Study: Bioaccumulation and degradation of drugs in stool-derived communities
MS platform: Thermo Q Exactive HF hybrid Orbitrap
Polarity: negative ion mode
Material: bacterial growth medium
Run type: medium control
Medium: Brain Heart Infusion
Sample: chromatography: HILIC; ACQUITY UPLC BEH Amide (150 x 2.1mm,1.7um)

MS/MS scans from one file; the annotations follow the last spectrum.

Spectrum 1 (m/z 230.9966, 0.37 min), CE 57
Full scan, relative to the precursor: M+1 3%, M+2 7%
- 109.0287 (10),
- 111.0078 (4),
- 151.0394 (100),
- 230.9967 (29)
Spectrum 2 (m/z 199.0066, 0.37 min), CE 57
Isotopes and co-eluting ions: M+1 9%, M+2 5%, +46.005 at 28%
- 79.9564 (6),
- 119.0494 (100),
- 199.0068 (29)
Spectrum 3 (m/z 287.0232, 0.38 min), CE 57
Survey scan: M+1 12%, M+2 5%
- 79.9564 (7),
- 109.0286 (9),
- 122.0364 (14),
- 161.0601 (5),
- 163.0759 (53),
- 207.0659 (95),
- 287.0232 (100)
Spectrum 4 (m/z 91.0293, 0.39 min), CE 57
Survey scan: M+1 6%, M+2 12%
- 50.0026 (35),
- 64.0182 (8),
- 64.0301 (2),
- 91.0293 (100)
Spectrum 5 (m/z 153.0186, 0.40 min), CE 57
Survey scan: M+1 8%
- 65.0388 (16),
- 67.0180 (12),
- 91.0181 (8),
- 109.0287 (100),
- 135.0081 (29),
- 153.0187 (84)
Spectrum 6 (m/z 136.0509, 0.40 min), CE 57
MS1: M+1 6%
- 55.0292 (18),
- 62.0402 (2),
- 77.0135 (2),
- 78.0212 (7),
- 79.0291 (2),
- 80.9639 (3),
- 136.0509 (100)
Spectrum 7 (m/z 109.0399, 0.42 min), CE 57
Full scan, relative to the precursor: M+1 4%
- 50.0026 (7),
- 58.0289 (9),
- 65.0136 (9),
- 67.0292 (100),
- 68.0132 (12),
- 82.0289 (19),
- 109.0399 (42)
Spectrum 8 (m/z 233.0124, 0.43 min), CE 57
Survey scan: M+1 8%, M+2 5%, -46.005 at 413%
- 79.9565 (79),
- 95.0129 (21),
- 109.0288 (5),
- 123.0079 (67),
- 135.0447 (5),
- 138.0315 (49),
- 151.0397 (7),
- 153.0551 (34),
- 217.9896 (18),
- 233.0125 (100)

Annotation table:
1 (230.9966): C8H7O6S-; most likely C8H8O6S as [M-H]-. No structure assigned.
Peaks: 109.0287 C6H5O2-; 111.0078 C5H3O3-; 151.0394 C8H7O3- (SO3 lost); 230.9967 C8H7O6S- (precursor)
2 (199.0066): C8H7O4S-; most likely C8H8O4S as [M-H]-. No structure assigned. Class: Organic sulfuric acids and derivatives.
Ranked candidates for C8H8O4S [M-H]-: 0.13 4-vinylphenol sulfate, C=Cc1ccc(OS(=O)(=O)O)cc1; 0.04 (3-ethenylphenyl)oxidanesulfonic acid, C=Cc1cccc(OS(=O)(=O)O)c1; 0.83 other
Peaks: 119.0494 C8H7O- (SO3 lost); 199.0068 C8H7O4S- (precursor)
3 (287.0232): C11H11O7S-; most likely C11H12O7S as [M-H]-. No structure assigned. (p = 0.94).
Ranked candidates for C11H12O7S [M-H]-: 0.21 O=C1CCC(Cc2ccc(OS(=O)(=O)O)c(O)c2)O1; 0.12 O=C1CCC(Cc2ccc(O)c(OS(=O)(=O)O)c2)O1; 0.67 other
Peaks: 109.0286 C6H5O2-; 161.0601 C10H9O2-; 163.0759 C10H11O2-; 207.0659 C11H11O4- (SO3 lost); 287.0232 C11H11O7S- (precursor)
4 (91.0293): C5H3N2-; most likely C5H4N2 as [M-H]-. No structure assigned. (p = 0.97).
Ranked candidates for C5H4N2 [M-H]-: 0.34 Pyrrole-2-carbonitrile, N#Cc1ccc[nH]1; 0.06 1H-pyrrole-3-carbonitrile, N#Cc1cc[nH]c1; 0.03 pent-2-enedinitrile, N#CC=CCC#N; 0.57 other
Peaks: 50.0026 C3N- (C2H3N lost); 64.0182 C4H2N- (HCN lost); 91.0293 C5H3N2- (precursor)
5 (153.0186): Composition C7H5O4-; not identified further. May be an in-source fragment.
Peaks: 65.0388 C5H5- (C2O4 lost); 67.0180 C4H3O- (C3H2O3 lost); 109.0287 C6H5O2- (CO2 lost); 153.0187 C7H5O4- (precursor)
6 (136.0509): Best formula C6H7N3O as [M-H]-; not identified further.
Peaks: 55.0292 C2H3N2- (C4H3NO lost); 77.0135 C4HN2- (C2H5NO lost); 79.0291 C4H3N2- (C2H3NO lost); 136.0509 C6H6N3O- (precursor)
7 (109.0399): Composition C5H5N2O-; not identified further. Another ion of the same compound would help confirm this. (p = 0.97).
Peaks: 50.0026 C3N- (C2H5NO lost); 65.0136 C3HN2- (C2H4O lost); 67.0292 C3H3N2- (C2H2O lost); 68.0132 C3H2NO- (C2H3N lost); 82.0289 C4H4NO- (HCN lost); 109.0399 C5H5N2O- (precursor)
8 (233.0124): Composition C8H9O6S-; not identified further. Class: Organic sulfuric acids and derivatives. (p = 1.00).
Peaks: 95.0129 C5H3O2-; 109.0288 C6H5O2-; 135.0447 C8H7O2- (H2O4S lost); 151.0397 C8H7O3- (H2O3S lost); 153.0551 C8H9O3- (SO3 lost); 233.0125 C8H9O6S- (precursor)
